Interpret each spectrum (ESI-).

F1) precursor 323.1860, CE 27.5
abundant [above 50% of base peak]: 209.118 [C12H17O3-]; 305.176 [C18H25O4-]. less abundant [10-50%]: 59.014 [C2H3O2-]; 71.050 [C4H7O-]; 107.050 [C7H7O-]; 125.097 [C8H13O-]; 153.092 [C9H13O2-]; 197.118; 287.165; 305.211; 323.187 [C18H27O5- precursor]. low abundance [below 10%]: 83.050 [C5H7O-]; 95.050 [C6H7O-]; 97.066 [C6H9O-]; 109.066 [C7H9O-]; 111.045 [C6H7O2-]; 123.081 [C8H11O-]; 135.082 [C9H11O-]; 163.113 [C11H15O-]; 171.103 [C9H15O3-]; 176.084; 178.100; 207.102; 210.122; 225.113 [C12H17O4-]; 243.175 [C17H23O-]; 261.185; 306.179.
ID: The ion is C18H27O5-.

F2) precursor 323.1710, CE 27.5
abundant [above 50% of base peak]: 59.014 [C2H3O2-]. low abundance [below 10%]: 71.014; 263.150 [C12H23O6-].
ID: The ion is C14H27O8-.

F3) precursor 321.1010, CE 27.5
abundant [above 50% of base peak]: 96.960 [HO4S-]. less abundant [10-50%]: 321.101 [C13H21O7S- precursor]. low abundance [below 10%]: 59.014.
ID: Likely formula C13H22O7S ([M-H]-, ion C13H21O7S-).

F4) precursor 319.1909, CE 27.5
abundant [above 50% of base peak]: 71.050 [C4H7O-]; 319.192 [C19H27O4- precursor]. less abundant [10-50%]: 69.034 [C4H5O-]; 95.014 [C5H3O2-]; 97.030 [C5H5O2-]; 121.066 [C8H9O-]; 231.138; 243.175; 263.165 [C16H23O3-]; 287.165 [C18H23O3-]. low abundance [below 10%]: 59.014 [C2H3O2-]; 81.035 [C5H5O-]; 83.050 [C5H7O-]; 95.050 [C6H7O-]; 97.066 [C6H9O-]; 108.022; 109.029 [C6H5O2-]; 119.050 [C8H7O-]; 135.045 [C8H7O2-]; 136.053; 147.045 [C9H7O2-]; 215.108 [C14H15O2-]; 247.134 [C15H19O3-]; 259.169; 288.169; 291.196 [C18H27O3-]; 301.181 [C19H25O3-]; 304.169.
ID: Likely formula C19H28O4 ([M-H]-, ion C19H27O4-).

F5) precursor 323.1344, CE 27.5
abundant [above 50% of base peak]: 59.014 [C2H3O2-]; 323.134 [C13H23O9- precursor]. less abundant [10-50%]: 71.014 [C3H3O2-]; 89.024 [C3H5O3-]; 101.024 [C4H5O3-]; 113.024 [C5H5O3-]; 119.035 [C4H7O4-]. low abundance [below 10%]: 58.006; 72.993; 85.030 [C4H5O2-]; 87.009; 95.014; 131.035; 143.035; 179.056.
ID: The ion is C13H23O9-.

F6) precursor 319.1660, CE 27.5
abundant [above 50% of base peak]: 129.103 [C6H13N2O-]; 164.072 [C9H10NO2-]; 319.166 [C17H23N2O4- precursor]. less abundant [10-50%]: 147.045 [C9H7O2-]; 154.087 [C8H12NO2-]; 171.114 [C8H15N2O2-]; 233.166 [C14H21N2O-]. low abundance [below 10%]: 58.030 [C2H4NO-]; 59.014 [C2H3O2-]; 72.009 [C2H2NO2-]; 82.066; 91.055 [C7H7-]; 112.077 [C6H10NO-]; 118.066 [C8H8N-]; 126.093; 130.107; 153.103 [C8H13N2O-]; 165.075; 172.117; 216.139; 234.169; 275.176; 277.155.
ID: The ion is C17H23N2O4-. Class: Carboxylic acids and derivatives.

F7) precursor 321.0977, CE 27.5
abundant [above 50% of base peak]: 173.045 [C7H9O5-]. less abundant [10-50%]: 93.035 [C6H5O-]; 147.045 [C9H7O2-]. low abundance [below 10%]: 59.014 [C2H3O2-]; 67.019 [C4H3O-]; 71.014 [C3H3O2-]; 85.029; 101.024; 111.045 [C6H7O2-]; 137.024 [C7H5O3-]; 155.035 [C7H7O4-]; 174.049; 321.098 [C16H17O7- precursor].
ID: Likely formula C16H18O7 ([M-H]-, ion C16H17O7-). Class: Organooxygen compounds.
Possible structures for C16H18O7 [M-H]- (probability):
4-O-Cinnamoylquinic acid, O=C(C=Cc1ccccc1)OC1C(O)CC(O)(C(=O)O)CC1O: 8%
O=C(C=Cc1ccccc1)OC(=O)C1(O)CC(O)C(O)C(O)C1: 5%
other: 87%

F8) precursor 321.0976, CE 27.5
abundant [above 50% of base peak]: 173.045 [C7H9O5-]. less abundant [10-50%]: 59.014 [C2H3O2-]; 93.035 [C6H5O-]; 147.045 [C9H7O2-]. low abundance [below 10%]: 67.019 [C4H3O-]; 71.014; 111.045; 137.024; 155.035; 174.049; 321.097 [C16H17O7- precursor].
ID: Likely formula C16H18O7 ([M-H]-, ion C16H17O7-). Class: Organooxygen compounds.
Possible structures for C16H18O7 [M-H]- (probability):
4-O-Cinnamoylquinic acid, O=C(C=Cc1ccccc1)OC1C(O)CC(O)(C(=O)O)CC1O: 8%
O=C(C=Cc1ccccc1)OC(=O)C1(O)CC(O)C(O)C(O)C1: 5%
other: 87%

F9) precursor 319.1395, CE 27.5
abundant [above 50% of base peak]: 59.014 [C2H3O2-]; 319.139 [C14H23O8- precursor]. less abundant [10-50%]: 71.014 [C3H3O2-]; 89.024 [C3H5O3-]; 101.024 [C4H5O3-]; 113.024 [C5H5O3-]; 119.035 [C4H7O4-]; 139.076 [C8H11O2-]. low abundance [below 10%]: 58.006; 72.993; 79.957; 80.965; 83.014 [C4H3O2-]; 85.029 [C4H5O2-]; 87.009 [C3H3O3-]; 95.014; 157.087; 196.959.
ID: The ion is C14H23O8-.

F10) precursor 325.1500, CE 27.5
abundant [above 50% of base peak]: 59.014 [C2H3O2-]; 119.050 [C8H7O-]. less abundant [10-50%]: 71.014 [C3H3O2-]; 101.024 [C4H5O3-]; 161.045 [C6H9O5-]; 163.040 [C9H7O3-]; 265.129. low abundance [below 10%]: 70.937; 73.030 [C3H5O2-]; 85.029 [C4H5O2-]; 89.024; 98.956; 99.009; 113.024 [C5H5O3-]; 120.053; 159.029.
ID: The ion is C13H25O9-.

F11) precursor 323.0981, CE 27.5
abundant [above 50% of base peak]: 59.014 [C2H3O2-]; 96.960; 111.009 [C5H3O3-]; 143.035 [C6H7O4-]. less abundant [10-50%]: 67.019 [C4H3O-]; 71.014 [C3H3O2-]; 73.029 [C3H5O2-]; 78.959; 85.029 [C4H5O2-]; 89.024 [C3H5O3-]; 96.970; 101.025 [C4H5O3-]; 113.024 [C5H5O3-]; 117.019 [C4H5O4-]. low abundance [below 10%]: 58.014; 87.009 [C3H3O3-]; 99.009 [C4H3O3-]; 119.035 [C4H7O4-]; 261.085.
ID: Likely formula C12H20O10 ([M-H]-, ion C12H19O10-).

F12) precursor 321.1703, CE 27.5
abundant [above 50% of base peak]: 95.050 [C6H7O-]; 125.097 [C8H13O-]; 151.076 [C9H11O2-]. less abundant [10-50%]: 57.034 [C3H5O-]; 59.014 [C2H3O2-]; 71.050 [C4H7O-]; 81.034 [C5H5O-]; 93.034 [C6H5O-]; 97.066 [C6H9O-]; 107.050 [C7H7O-]; 109.066 [C7H9O-]; 123.082 [C8H11O-]; 149.061 [C9H9O2-]; 171.102 [C9H15O3-]; 185.118 [C10H17O3-]; 223.134 [C13H19O3-]; 265.144; 303.161 [C18H23O4-]; 321.171 [C18H25O5- precursor]. low abundance [below 10%]: 111.045 [C6H7O2-]; 121.030 [C7H5O2-]; 121.066 [C8H9O-]; 123.045 [C7H7O2-]; 135.045 [C8H7O2-]; 137.061 [C8H9O2-]; 167.072 [C9H11O3-]; 205.123 [C13H17O2-]; 221.118 [C13H17O3-].
ID: Likely formula C18H26O5 ([M-H]-, ion C18H25O5-).

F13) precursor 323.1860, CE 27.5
abundant [above 50% of base peak]: 209.118 [C12H17O3-]; 237.149 [C14H21O3-]; 305.176. less abundant [10-50%]: 57.035 [C3H5O-]; 59.014 [C2H3O2-]; 71.050 [C4H7O-]; 95.050 [C6H7O-]; 97.066 [C6H9O-]; 125.097 [C8H13O-]; 238.153; 287.165; 323.185 [C18H27O5- precursor]. low abundance [below 10%]: 81.035 [C5H5O-]; 83.014 [C4H3O2-]; 83.050 [C5H7O-]; 109.066 [C7H9O-]; 135.082 [C9H11O-]; 163.113 [C11H15O-]; 167.108 [C10H15O2-]; 177.128 [C12H17O-]; 181.123 [C11H17O2-]; 185.118 [C10H17O3-]; 191.108 [C12H15O2-]; 203.108 [C13H15O2-]; 243.176 [C17H23O-]; 249.150 [C15H21O3-]; 265.144; 306.178.
ID: The ion is C18H27O5-.

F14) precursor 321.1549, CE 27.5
abundant [above 50% of base peak]: 59.014 [C2H3O2-]. low abundance [below 10%]: 71.014 [C3H3O2-]; 89.024 [C3H5O3-]; 101.024; 113.024; 119.035.
ID: Likely formula C14H26O8 ([M-H]-, ion C14H25O8-).

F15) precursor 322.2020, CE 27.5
abundant [above 50% of base peak]: 130.087 [C6H12NO2-]. less abundant [10-50%]: 322.202 [C18H28NO4- precursor]. low abundance [below 10%]: 128.108 [C7H14NO-]; 131.091.
ID: Likely formula C18H29NO4 ([M-H]-, ion C18H28NO4-). Class: Carboxylic acids and derivatives.
Possible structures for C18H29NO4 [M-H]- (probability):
JA-L-Ile, CCC=CCC1C(=O)CCC1CC(=O)NC(C(=O)O)C(C)CC: 30%
CCC=CCC1C(=O)CCC1CC(=O)NC(CC(C)C)C(=O)O: 13%
other: 57%

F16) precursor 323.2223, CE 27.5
abundant [above 50% of base peak]: 323.222 [C19H31O4- precursor]. less abundant [10-50%]: 59.014 [C2H3O2-]; 221.119 [C13H17O3-]; 253.144; 291.197 [C18H27O3-]; 305.212 [C19H29O3-]. low abundance [below 10%]: 70.052; 123.046 [C7H7O2-]; 123.082 [C8H11O-]; 125.098 [C8H13O-]; 137.097 [C9H13O-]; 139.113 [C9H15O-]; 151.076 [C9H11O2-]; 152.084; 153.092 [C9H13O2-]; 165.128 [C11H17O-]; 171.103 [C9H15O3-]; 177.128 [C12H17O-]; 195.138; 197.118 [C11H17O3-]; 211.134 [C12H19O3-]; 221.155 [C14H21O2-]; 247.208 [C17H27O-]; 254.148; 273.185; 292.198; 306.215; 308.200 [C18H28O4-•].
ID: Likely formula C19H32O4 ([M-H]-, ion C19H31O4-).

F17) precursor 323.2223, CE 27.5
abundant [above 50% of base peak]: 291.196 [C18H27O3-]; 323.222 [C19H31O4- precursor]. less abundant [10-50%]: 59.014 [C2H3O2-]; 121.102 [C9H13-]; 125.097 [C8H13O-]; 137.097 [C9H13O-]; 171.103 [C9H15O3-]; 185.118 [C10H17O3-]; 292.199; 305.212. low abundance [below 10%]: 57.034; 70.050; 71.050 [C4H7O-]; 97.066 [C6H9O-]; 111.082; 119.050; 119.086; 135.081; 149.097 [C10H13O-]; 151.112; 163.112 [C11H15O-]; 197.118; 201.113; 209.118; 217.159; 247.205; 273.186; 306.215.
ID: Likely formula C19H32O4 ([M-H]-, ion C19H31O4-). Class: Fatty Acyls.

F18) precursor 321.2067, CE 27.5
abundant [above 50% of base peak]: 59.014 [C2H3O2-]; 321.207 [C19H29O4- precursor]. less abundant [10-50%]: 69.894; 245.191 [C17H25O-]; 289.181 [C18H25O3-]. low abundance [below 10%]: 71.014; 103.040; 141.017; 165.128; 191.108 [C12H15O2-]; 248.012; 289.150; 290.185.
ID: Likely formula C19H30O4 ([M-H]-, ion C19H29O4-).

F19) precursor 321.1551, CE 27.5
abundant [above 50% of base peak]: 59.014 [C2H3O2-]; 159.102 [C8H15O3-]; 321.155 [C14H25O8- precursor]. less abundant [10-50%]: 71.014 [C3H3O2-]; 89.024 [C3H5O3-]; 101.024 [C4H5O3-]; 113.097 [C7H13O-]. low abundance [below 10%]: 57.034; 58.006; 72.993; 85.029 [C4H5O2-]; 87.009; 95.014; 113.024 [C5H5O3-]; 119.035 [C4H7O4-]; 141.092 [C8H13O2-]; 143.108; 155.108; 160.106; 173.046; 179.056; 201.113.
ID: Likely formula C14H26O8 ([M-H]-, ion C14H25O8-). Class: Fatty Acyls.
Possible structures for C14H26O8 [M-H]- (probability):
CCCCCCC(OC1OC(CO)C(O)C(O)C1O)C(=O)O (in silico): 16%
other: 84%

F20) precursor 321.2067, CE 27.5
abundant [above 50% of base peak]: 71.050 [C4H7O-]; 321.207 [C19H29O4- precursor]. less abundant [10-50%]: 59.014 [C2H3O2-]; 151.113 [C10H15O-]; 306.183. low abundance [below 10%]: 57.034; 70.049; 73.029; 81.034; 83.050; 95.050 [C6H7O-]; 97.066; 109.066; 137.060; 191.144; 193.123 [C12H17O2-]; 217.123; 225.150 [C13H21O3-]; 233.155 [C15H21O2-]; 235.133; 249.149; 265.181 [C16H25O3-]; 289.180; 307.186.
ID: Likely formula C19H30O4 ([M-H]-, ion C19H29O4-).

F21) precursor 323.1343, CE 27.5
abundant [above 50% of base peak]: 59.014 [C2H3O2-]; 323.134 [C13H23O9- precursor]. less abundant [10-50%]: 71.014 [C3H3O2-]; 89.024 [C3H5O3-]; 101.024 [C4H5O3-]; 113.024 [C5H5O3-]; 119.035 [C4H7O4-]. low abundance [below 10%]: 69.889; 72.993; 85.029 [C4H5O2-]; 87.009; 95.014 [C5H3O2-]; 96.960; 131.035; 143.035; 179.056.
ID: Likely formula C13H24O9 ([M-H]-, ion C13H23O9-).

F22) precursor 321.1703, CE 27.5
abundant [above 50% of base peak]: 321.171 [C18H25O5- precursor]. less abundant [10-50%]: 59.014 [C2H3O2-]; 97.066 [C6H9O-]; 123.081 [C8H11O-]; 125.097 [C8H13O-]. low abundance [below 10%]: 61.988; 71.014 [C3H3O2-]; 71.050 [C4H7O-]; 73.029 [C3H5O2-]; 93.035 [C6H5O-]; 95.050 [C6H7O-]; 109.066 [C7H9O-]; 110.037; 111.045 [C6H7O2-]; 121.066 [C8H9O-]; 133.066 [C9H9O-]; 135.081 [C9H11O-]; 151.076 [C9H11O2-]; 160.053 [C10H8O2-•]; 175.112; 179.108 [C11H15O2-]; 187.097; 213.113 [C11H17O4-]; 223.097; 237.113 [C13H17O4-]; 265.145 [C15H21O4-]; 285.150 [C18H21O3-]; 303.160 [C18H23O4-].
ID: Likely formula C18H26O5 ([M-H]-, ion C18H25O5-).

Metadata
Organism listed for the study: Calystegia hederacea
Acquired on: Q Exactive
Study: Reference metabolome of Calystegia hederacea, several tissues, redundant spectra removed
